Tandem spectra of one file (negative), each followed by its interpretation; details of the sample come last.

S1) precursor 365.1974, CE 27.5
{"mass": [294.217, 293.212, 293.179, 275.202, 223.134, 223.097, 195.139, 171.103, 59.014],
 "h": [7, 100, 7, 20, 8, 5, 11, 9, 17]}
Ion C20H29O6-, likely [M-H]- of C20H30O6; structure open. (p = 0.94).
Peaks:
- m/z 59.014 C2H3O2-
- m/z 171.103 C9H15O3- loss of C11H14O3
- m/z 195.139 C12H19O2- loss of C8H10O4
- m/z 223.097 C12H15O4- loss of C8H14O2
- m/z 223.134 C13H19O3- loss of C7H10O3
- m/z 275.202 C18H27O2- loss of C2H2O4
- m/z 293.212 C18H29O3- loss of C2O3

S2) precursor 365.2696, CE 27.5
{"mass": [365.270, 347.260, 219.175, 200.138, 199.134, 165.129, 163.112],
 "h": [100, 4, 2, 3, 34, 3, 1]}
Composition C22H37O4-; not identified further. (p = 1.00).
Peaks:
- m/z 163.112 C11H15O-
- m/z 165.129 C11H17O-
- m/z 199.134 C11H19O3- loss of C11H18O
- m/z 219.175 C15H23O- loss of C7H14O3
- m/z 347.260 C22H35O3- loss of H2O
- m/z 365.270 precursor

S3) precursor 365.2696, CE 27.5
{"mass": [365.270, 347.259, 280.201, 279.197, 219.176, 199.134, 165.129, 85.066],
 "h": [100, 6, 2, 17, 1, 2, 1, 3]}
Composition C22H37O4-; not identified further. (p = 1.00).
Peaks:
- m/z 85.066 C5H9O-
- m/z 165.129 C11H17O-
- m/z 199.134 C11H19O3- loss of C11H18O
- m/z 219.176 C15H23O- loss of C7H14O3
- m/z 279.197 C17H27O3- loss of C5H10O
- m/z 347.259 C22H35O3- loss of H2O
- m/z 365.270 precursor

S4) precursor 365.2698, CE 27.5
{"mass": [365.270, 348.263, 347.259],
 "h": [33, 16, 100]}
Composition C22H37O4-; not identified further. (p = 1.00).
Peaks:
- m/z 347.259 C22H35O3- loss of H2O
- m/z 365.270 precursor

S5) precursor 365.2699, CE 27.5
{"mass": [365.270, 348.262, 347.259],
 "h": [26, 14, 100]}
Composition C22H37O4-; not identified further. Class: Fatty Acyls. (p = 1.00).
Peaks:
- m/z 347.259 C22H35O3- loss of H2O
- m/z 365.270 precursor

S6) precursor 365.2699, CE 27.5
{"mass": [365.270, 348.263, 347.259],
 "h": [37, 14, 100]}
Composition C22H37O4-; not identified further. Class: Fatty Acyls. (p = 1.00).
Peaks:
- m/z 347.259 C22H35O3- loss of H2O
- m/z 365.270 precursor

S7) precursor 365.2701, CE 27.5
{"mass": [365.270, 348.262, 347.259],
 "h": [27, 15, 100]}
Composition C22H37O4-; not identified further. Class: Fatty Acyls. (p = 1.00).
Peaks:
- m/z 347.259 C22H35O3- loss of H2O
- m/z 365.270 precursor

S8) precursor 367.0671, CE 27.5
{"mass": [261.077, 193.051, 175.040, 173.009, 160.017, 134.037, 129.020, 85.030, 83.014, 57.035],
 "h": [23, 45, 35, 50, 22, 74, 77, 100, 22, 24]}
Composition C16H15O10-; not identified further. (p = 1.00).
Peaks:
- m/z 57.035 C3H5O-
- m/z 83.014 C4H3O2-
- m/z 85.030 C4H5O2-
- m/z 129.020 C5H5O4-
- m/z 134.037 C8H6O2-•
- m/z 173.009 C6H5O6- loss of C10H10O4
- m/z 175.040 C10H7O3- loss of C6H8O7
- m/z 193.051 C10H9O4- loss of C6H6O6
- m/z 261.077 C14H13O5- loss of C2H2O5

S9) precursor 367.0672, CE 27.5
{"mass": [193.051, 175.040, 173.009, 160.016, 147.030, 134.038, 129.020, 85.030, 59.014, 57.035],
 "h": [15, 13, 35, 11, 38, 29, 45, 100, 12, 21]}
Ion C16H15O10-, likely [M-H]- of C16H16O10; structure open. (p = 0.98).
Peaks:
- m/z 57.035 C3H5O-
- m/z 59.014 C2H3O2-
- m/z 85.030 C4H5O2-
- m/z 129.020 C5H5O4-
- m/z 134.038 C8H6O2-•
- m/z 147.030 C5H7O5-
- m/z 173.009 C6H5O6- loss of C10H10O4
- m/z 175.040 C10H7O3- loss of C6H8O7
- m/z 193.051 C10H9O4- loss of C6H6O6
Structure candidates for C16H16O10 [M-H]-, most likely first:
- COc1cc(C=CC(=O)OC(C(=O)O)C2OC(=O)C(O)C2O)ccc1O (in silico) 5%
- COc1cc(C=CC(=O)OC(=O)CC(O)(CC(=O)O)C(=O)O)ccc1O 4%
- COc1cc(C=CC(=O)OC2C(O)C(=O)OC2C(O)C(=O)O)ccc1O (in silico) 3%
- none of these 88%

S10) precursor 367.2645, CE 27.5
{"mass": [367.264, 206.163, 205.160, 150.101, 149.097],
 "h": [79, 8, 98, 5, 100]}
Ion C25H35O2-, likely [M-H]- of C25H36O2; structure open. Class: Benzene and substituted derivatives. (p = 1.00).
Peaks:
- m/z 149.097 C10H13O-
- m/z 205.160 C14H21O- loss of C11H14O
- m/z 367.264 precursor
Structure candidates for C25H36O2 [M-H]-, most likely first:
- CC(C)(C)CC(C)(C)c1ccc(O)c(Cc2cc(C(C)(C)C)ccc2O)c1 (in silico) 18%
- CC(C)(C)c1cc(Cc2cccc(C(C)(C)C)c2O)c(O)c(C(C)(C)C)c1 4%
- CC(C)(C)c1ccc(O)c(Cc2cc(C(C)(C)C)cc(C(C)(C)C)c2O)c1 (in silico) 3%
- none of these 75%

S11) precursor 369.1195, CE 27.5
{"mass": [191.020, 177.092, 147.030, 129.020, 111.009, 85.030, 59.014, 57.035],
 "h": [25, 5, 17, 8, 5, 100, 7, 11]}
Ion C17H21O9-, likely [M-H]- of C17H22O9; structure open. (p = 0.96).
Peaks:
- m/z 57.035 C3H5O-
- m/z 59.014 C2H3O2-
- m/z 85.030 C4H5O2-
- m/z 111.009 C5H3O3-
- m/z 129.020 C5H5O4-
- m/z 147.030 C5H7O5-
- m/z 177.092 C11H13O2- loss of C6H8O7
- m/z 191.020 C6H7O7- loss of C11H14O2

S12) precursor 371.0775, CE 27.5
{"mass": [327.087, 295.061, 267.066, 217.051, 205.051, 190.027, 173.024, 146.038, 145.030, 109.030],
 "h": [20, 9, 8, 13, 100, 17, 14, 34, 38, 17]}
Ion C19H15O8-, likely [M-H]- of C19H16O8; structure open. (p = 0.98).
Peaks:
- m/z 109.030 C6H5O2-
- m/z 145.030 C9H5O2-
- m/z 146.038 C9H6O2-•
- m/z 190.027 C10H6O4-•
- m/z 205.051 C11H9O4- loss of C8H6O4
- m/z 217.051 C12H9O4- loss of C7H6O4
- m/z 267.066 C16H11O4- loss of C3H4O4
- m/z 295.061 C17H11O5- loss of C2H4O3
- m/z 327.087 C18H15O6- loss of CO2
Structure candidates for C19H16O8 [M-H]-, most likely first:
- COC(=O)C1OC(=O)C(=Cc2ccc(O)c(O)c2)C1c1ccc(O)c(O)c1 7%
- COC(=O)C1C(=Cc2ccc(O)c(O)c2)C(=O)OC1c1ccc(O)c(O)c1 (in silico) 7%
- none of these 86%

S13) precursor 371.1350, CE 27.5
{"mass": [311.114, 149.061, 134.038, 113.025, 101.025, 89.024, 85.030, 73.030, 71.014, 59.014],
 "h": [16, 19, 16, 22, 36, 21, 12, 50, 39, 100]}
Composition C17H23O9-; not identified further. (p = 1.00).
Peaks:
- m/z 59.014 C2H3O2-
- m/z 71.014 C3H3O2-
- m/z 73.030 C3H5O2-
- m/z 85.030 C4H5O2-
- m/z 89.024 C3H5O3-
- m/z 101.025 C4H5O3-
- m/z 113.025 C5H5O3-
- m/z 134.038 C8H6O2-•
- m/z 149.061 C9H9O2-
- m/z 311.114 C15H19O7- loss of C2H4O2

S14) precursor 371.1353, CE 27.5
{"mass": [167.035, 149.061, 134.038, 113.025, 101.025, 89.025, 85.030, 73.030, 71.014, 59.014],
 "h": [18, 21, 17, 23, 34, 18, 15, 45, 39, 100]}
Composition C17H23O9-; not identified further. (p = 1.00).
Peaks:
- m/z 59.014 C2H3O2-
- m/z 71.014 C3H3O2-
- m/z 73.030 C3H5O2-
- m/z 85.030 C4H5O2-
- m/z 89.025 C3H5O3-
- m/z 101.025 C4H5O3-
- m/z 113.025 C5H5O3-
- m/z 134.038 C8H6O2-•
- m/z 149.061 C9H9O2-
- m/z 167.035 C8H7O4-

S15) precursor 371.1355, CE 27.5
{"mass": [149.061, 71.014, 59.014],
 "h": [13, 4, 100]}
Composition C17H23O9-; not identified further. (p = 0.99).
Peaks:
- m/z 59.014 C2H3O2-
- m/z 71.014 C3H3O2-
- m/z 149.061 C9H9O2-

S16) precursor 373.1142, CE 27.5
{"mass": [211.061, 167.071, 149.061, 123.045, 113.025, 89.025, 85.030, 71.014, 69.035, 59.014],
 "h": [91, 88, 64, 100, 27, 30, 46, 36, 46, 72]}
Ion C16H21O10-, likely [M-H]- of C16H22O10; structure open. (p = 0.98).
Peaks:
- m/z 59.014 C2H3O2-
- m/z 69.035 C4H5O-
- m/z 71.014 C3H3O2-
- m/z 85.030 C4H5O2-
- m/z 89.025 C3H5O3-
- m/z 113.025 C5H5O3-
- m/z 123.045 C7H7O2-
- m/z 149.061 C9H9O2-
- m/z 167.071 C9H11O3-
- m/z 211.061 C10H11O5- loss of C6H10O5
Structure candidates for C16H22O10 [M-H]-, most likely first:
- Geniposidic acid, O=C(O)C1=COC(OC2OC(CO)C(O)C(O)C2O)C2C(CO)=CCC12 10%
- none of these 90%

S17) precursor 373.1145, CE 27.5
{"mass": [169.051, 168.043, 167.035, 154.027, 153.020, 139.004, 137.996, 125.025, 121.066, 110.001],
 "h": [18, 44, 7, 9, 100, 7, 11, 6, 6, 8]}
Ion C16H21O10-, likely [M-H]- of C16H22O10; structure open. Class: Organooxygen compounds. (p = 0.99).
Peaks:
- m/z 121.066 C8H9O-
- m/z 125.025 C6H5O3-
- m/z 153.020 C7H5O4-
- m/z 167.035 C8H7O4-
- m/z 168.043 C8H8O4-•
- m/z 169.051 C8H9O4-

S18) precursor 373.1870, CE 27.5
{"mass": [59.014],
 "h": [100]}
Ion C18H29O8-, likely [M-H]- of C18H30O8; structure open. (p = 0.96).
Peaks:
- m/z 59.014 C2H3O2-

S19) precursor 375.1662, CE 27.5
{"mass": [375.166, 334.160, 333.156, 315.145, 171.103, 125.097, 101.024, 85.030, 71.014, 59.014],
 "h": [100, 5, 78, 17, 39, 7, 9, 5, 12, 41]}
Composition C17H27O9-; not identified further. (p = 1.00).
Peaks:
- m/z 59.014 C2H3O2-
- m/z 71.014 C3H3O2-
- m/z 85.030 C4H5O2-
- m/z 101.024 C4H5O3-
- m/z 125.097 C8H13O-
- m/z 171.103 C9H15O3-
- m/z 315.145 C15H23O7- loss of C2H4O2
- m/z 333.156 C15H25O8- loss of C2H2O
- m/z 375.166 precursor

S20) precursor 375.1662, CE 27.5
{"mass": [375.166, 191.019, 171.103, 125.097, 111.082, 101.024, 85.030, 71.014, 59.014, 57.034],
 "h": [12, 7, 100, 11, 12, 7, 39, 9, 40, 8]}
Best ion formula, uncertain: C17H27O9-. (p = 0.72).
Peaks:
- m/z 57.034 C3H5O-
- m/z 59.014 C2H3O2-
- m/z 71.014 C3H3O2-
- m/z 85.030 C4H5O2-
- m/z 101.024 C4H5O3-
- m/z 111.082 C7H11O-
- m/z 125.097 C8H13O-
- m/z 171.103 C9H15O3-
- m/z 191.019 C6H7O7- loss of C11H20O2
- m/z 375.166 precursor

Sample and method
Organism listed for the study: Leonurus japonicus
Instrument: Q Exactive
Project: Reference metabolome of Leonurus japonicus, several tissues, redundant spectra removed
